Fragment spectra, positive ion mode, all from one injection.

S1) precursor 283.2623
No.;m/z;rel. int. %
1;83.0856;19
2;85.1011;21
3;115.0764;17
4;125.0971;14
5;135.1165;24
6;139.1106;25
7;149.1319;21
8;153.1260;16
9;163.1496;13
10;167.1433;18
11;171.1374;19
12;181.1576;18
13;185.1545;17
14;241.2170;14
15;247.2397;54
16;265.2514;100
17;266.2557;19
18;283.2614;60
The ion is C18H35O2+. Confidence 1.00. tR 10.2 min.
Peak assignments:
- 83.0856: C6H11+
- 85.1011: C6H13+
- 135.1165: C10H15+
- 139.1106: C9H15O+
- 149.1319: C11H17+
- 153.1260: C10H17O+
- 167.1433: C11H19O+
- 171.1374: C10H19O2+
- 181.1576: C12H21O+
- 265.2514: C18H33O+
- 283.2614: precursor

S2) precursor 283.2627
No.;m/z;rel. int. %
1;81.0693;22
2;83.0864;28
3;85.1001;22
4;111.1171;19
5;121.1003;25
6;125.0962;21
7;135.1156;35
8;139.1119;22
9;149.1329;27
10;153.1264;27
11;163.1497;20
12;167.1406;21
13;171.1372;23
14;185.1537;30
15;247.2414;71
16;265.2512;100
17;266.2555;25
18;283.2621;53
The ion is C18H35O2+. Confidence 1.00. tR 10.2 min.
Peak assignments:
- 81.0693: C6H9+
- 85.1001: C6H13+
- 111.1171: C8H15+
- 121.1003: C9H13+
- 125.0962: C8H13O+
- 135.1156: C10H15+
- 139.1119: C9H15O+
- 149.1329: C11H17+
- 153.1264: C10H17O+
- 171.1372: C10H19O2+
- 185.1537: C11H21O2+
- 247.2414: C18H31+
- 265.2512: C18H33O+
- 283.2621: precursor

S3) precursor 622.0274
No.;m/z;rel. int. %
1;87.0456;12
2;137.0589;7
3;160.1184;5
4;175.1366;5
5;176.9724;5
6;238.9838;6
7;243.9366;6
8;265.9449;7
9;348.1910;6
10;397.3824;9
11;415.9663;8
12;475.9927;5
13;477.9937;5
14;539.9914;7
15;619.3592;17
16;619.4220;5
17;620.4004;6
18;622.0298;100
No confident match or formula. tR 11.1 min.

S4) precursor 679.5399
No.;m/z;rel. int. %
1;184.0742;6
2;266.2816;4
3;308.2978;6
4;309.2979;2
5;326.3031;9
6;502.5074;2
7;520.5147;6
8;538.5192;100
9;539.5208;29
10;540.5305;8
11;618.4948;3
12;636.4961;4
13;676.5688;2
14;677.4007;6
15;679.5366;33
The ion is C36H76N2O7P+. Likely class: Organic phosphoric acids and derivatives. Confidence 0.98. tR 11.3 min.
Peak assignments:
- 184.0742: C12H10NO+
- 326.3031: C20H40NO2+
- 538.5192: C34H68NO3+
- 636.4961: C34H71NO7P+
- 679.5366: precursor

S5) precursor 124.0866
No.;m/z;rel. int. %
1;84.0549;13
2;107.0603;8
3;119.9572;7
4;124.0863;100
Likely formula C6H9N3 ([M+H]+, ion C6H10N3+). Confidence 0.93. tR 11.4 min.
Peak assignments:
- 84.0549: C3H6N3+
- 107.0603: C6H7N2+
- 124.0863: precursor
Chance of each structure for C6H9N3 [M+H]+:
- benzene-1,3,5-triamine, Nc1cc(N)cc(N)c1: 0.28
- benzene-1,2,4-triamine, Nc1ccc(N)c(N)c1: 0.05
- not listed: 0.67

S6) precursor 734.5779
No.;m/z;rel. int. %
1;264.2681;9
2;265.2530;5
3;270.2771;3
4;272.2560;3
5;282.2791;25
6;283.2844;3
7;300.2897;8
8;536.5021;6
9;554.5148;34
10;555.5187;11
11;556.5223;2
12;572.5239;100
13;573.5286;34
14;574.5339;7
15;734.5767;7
Likely formula C40H79NO10 ([M+H]+, ion C40H80NO10+). Likely class: Sphingolipids. Confidence 0.99. tR 11.6 min.
Peak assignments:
- 264.2681: C18H34N+
- 282.2791: C18H36NO+
- 300.2897: C18H38NO2+
- 536.5021: C34H66NO3+
- 572.5239: C34H70NO5+
- 734.5767: precursor

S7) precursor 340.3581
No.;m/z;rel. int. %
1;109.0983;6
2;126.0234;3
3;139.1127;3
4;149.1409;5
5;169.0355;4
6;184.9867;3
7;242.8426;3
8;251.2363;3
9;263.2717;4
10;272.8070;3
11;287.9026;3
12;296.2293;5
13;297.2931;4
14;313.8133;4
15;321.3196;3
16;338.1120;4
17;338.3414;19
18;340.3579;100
Not annotated. tR 11.7 min.

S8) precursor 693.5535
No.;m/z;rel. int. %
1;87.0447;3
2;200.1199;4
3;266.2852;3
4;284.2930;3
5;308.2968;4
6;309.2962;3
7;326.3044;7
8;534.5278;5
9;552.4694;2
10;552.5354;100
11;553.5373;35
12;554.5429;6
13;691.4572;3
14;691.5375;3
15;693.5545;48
Lipid PE-Cer 35:0;O3 (C37H77N2O7P, [M+H]+); chains and positions are not fixed. Confidence 0.90. tR 11.7 min.
Peak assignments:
- 326.3044: C20H40NO2+
- 693.5545: precursor

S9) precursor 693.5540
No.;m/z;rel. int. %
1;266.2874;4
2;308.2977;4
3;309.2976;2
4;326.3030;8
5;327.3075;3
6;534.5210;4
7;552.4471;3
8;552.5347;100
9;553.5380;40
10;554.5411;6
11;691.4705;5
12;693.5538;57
Lipid PE-Cer 35:0;O3 (C37H77N2O7P, [M+H]+); chains and positions are not fixed. Confidence 0.92. tR 11.7 min.
Peak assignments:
- 326.3030: C20H40NO2+
- 534.5210: C35H68NO2+
- 552.5347: C35H70NO3+
- 693.5538: precursor

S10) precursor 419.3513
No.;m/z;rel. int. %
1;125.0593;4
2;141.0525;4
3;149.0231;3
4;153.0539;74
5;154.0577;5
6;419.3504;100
Likely formula C27H46O3 ([M+H]+, ion C27H47O3+). Confidence 0.91. tR 12.3 min.
Peak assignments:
- 125.0593: C7H9O2+
- 153.0539: C8H9O3+
- 419.3504: precursor
Chance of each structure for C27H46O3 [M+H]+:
- CCCCCCCCCCCCCCCCCCCCC1=CC(=O)C=C(OC)C1=O (in silico): 0.08
- COc1c(O)cc(O)cc1CCC(C)CCCC(C)CCCC(C)CCC=C(C)C: 0.04
- not listed: 0.88

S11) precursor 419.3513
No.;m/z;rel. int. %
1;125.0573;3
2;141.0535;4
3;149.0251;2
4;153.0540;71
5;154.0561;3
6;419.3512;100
Likely formula C27H46O3 ([M+H]+, ion C27H47O3+). Confidence 0.91. tR 12.3 min.
Peak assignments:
- 141.0535: C7H9O3+
- 153.0540: C8H9O3+
- 419.3512: precursor
Chance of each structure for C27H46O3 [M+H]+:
- CCCCCCCCCCCCCCCCCCCCC1=CC(=O)C=C(OC)C1=O (in silico): 0.08
- COc1c(O)cc(O)cc1CCC(C)CCCC(C)CCCC(C)CCC=C(C)C: 0.04
- not listed: 0.88

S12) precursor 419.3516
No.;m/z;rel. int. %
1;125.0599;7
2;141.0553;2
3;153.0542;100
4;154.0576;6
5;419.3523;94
Likely formula C27H46O3 ([M+H]+, ion C27H47O3+). Confidence 0.91. tR 12.3 min.
Peak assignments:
- 125.0599: C7H9O2+
- 153.0542: C8H9O3+
- 419.3523: precursor
Chance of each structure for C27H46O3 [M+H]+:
- CCCCCCCCCCCCCCCCCCCCC1=CC(=O)C=C(OC)C1=O (in silico): 0.08
- COc1c(O)cc(O)cc1CCC(C)CCCC(C)CCCC(C)CCC=C(C)C: 0.04
- not listed: 0.88

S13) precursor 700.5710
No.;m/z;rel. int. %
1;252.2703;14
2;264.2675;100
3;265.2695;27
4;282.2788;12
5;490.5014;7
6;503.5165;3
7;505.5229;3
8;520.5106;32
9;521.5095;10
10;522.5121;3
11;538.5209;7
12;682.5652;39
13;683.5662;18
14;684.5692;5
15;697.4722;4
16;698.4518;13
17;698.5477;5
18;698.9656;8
[M+H]+ of HexCer 18:1;O2/16:0, C40H77NO8 (rule-based lipid annotation). tR 12.3 min.
Peak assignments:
- 264.2675: C18H34N+
- 282.2788: C18H36NO+

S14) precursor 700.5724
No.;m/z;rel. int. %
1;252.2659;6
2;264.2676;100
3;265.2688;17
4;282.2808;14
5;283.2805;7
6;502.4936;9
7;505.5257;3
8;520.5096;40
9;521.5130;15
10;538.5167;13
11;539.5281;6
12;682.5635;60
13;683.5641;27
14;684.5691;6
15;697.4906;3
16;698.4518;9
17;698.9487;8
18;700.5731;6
hexosylceramide; HexCer 18:1;O2/16:0; C40H77NO8; [M+H]+. tR 12.4 min.
Peak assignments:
- 264.2676: C18H34N+
- 538.5167: C34H68NO3+
- 700.5731: precursor

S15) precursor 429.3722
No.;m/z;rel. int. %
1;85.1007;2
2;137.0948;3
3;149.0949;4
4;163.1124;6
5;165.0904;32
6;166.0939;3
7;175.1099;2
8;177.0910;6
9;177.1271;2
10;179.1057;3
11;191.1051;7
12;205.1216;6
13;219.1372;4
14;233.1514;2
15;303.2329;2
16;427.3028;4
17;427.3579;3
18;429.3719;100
The ion is C29H49O2+. Likely class: Prenol lipids. Confidence 0.98. tR 12.5 min.
Peak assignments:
- 85.1007: C6H13+
- 137.0948: C9H13O+
- 149.0949: C10H13O+
- 165.0904: C10H13O2+
- 177.0910: C11H13O2+
- 177.1271: C12H17O+
- 179.1057: C11H15O2+
- 191.1051: C12H15O2+
- 205.1216: C13H17O2+
- 219.1372: C14H19O2+
- 429.3719: precursor
Chance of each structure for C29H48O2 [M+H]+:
- Cc1c(C)c2c(c(C)c1O)CCC(C)(C=CCC(C)CCCC(C)CCCC(C)C)O2: 0.26
- not listed: 0.74

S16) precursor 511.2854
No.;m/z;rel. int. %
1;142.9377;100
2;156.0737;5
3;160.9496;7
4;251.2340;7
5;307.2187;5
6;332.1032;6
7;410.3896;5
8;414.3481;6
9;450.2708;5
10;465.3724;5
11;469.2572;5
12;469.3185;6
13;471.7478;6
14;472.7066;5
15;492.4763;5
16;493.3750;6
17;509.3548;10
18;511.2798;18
No confident match or formula. tR 12.8 min.

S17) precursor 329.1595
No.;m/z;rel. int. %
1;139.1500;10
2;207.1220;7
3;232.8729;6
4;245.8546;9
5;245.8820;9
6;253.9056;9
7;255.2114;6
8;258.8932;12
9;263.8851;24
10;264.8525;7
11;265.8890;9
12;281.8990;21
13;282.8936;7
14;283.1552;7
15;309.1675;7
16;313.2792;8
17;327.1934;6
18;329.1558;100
No annotation. tR 12.8 min.

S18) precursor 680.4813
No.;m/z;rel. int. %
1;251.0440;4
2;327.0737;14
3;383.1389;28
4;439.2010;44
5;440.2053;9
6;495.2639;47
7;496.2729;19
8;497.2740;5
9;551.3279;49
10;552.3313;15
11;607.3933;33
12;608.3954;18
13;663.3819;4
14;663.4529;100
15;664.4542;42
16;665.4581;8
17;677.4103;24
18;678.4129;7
Tris(2,4-di-tert-butylphenyl)phosphate, CC(C)(C)c1ccc(OP(=O)(Oc2ccc(C(C)(C)C)cc2C(C)(C)C)Oc2ccc(C(C)(C)C)cc2C(C)(C)C)c(C(C)(C)C)c1 or a close isomer (C42H63O4P, [M+NH4]+). Likely class: Organic phosphoric acids and derivatives. Confidence 0.91. tR 14.3 min.
Peak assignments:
- 383.1389: C22H24O4P+
- 439.2010: C26H32O4P+
- 495.2639: C30H40O4P+
- 496.2729: C30H41O4P+•
- 551.3279: C34H48O4P+
- 608.3954: C38H57O4P+•
- 663.4529: C42H64O4P+
Chance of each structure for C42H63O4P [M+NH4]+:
- Tris(2,4-di-tert-butylphenyl)phosphate, CC(C)(C)c1ccc(OP(=O)(Oc2ccc(C(C)(C)C)cc2C(C)(C)C)Oc2ccc(C(C)(C)C)cc2C(C)(C)C)c(C(C)(C)C)c1: 0.41
- not listed: 0.59

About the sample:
Sample origin: Mus musculus
Mass spectrometer: maXis
Study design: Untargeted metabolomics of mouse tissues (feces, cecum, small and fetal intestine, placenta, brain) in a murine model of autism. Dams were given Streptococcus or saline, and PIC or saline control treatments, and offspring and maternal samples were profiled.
Treatment: saline control
Material: feces
Dataset: CalTech murine model autism study
Repository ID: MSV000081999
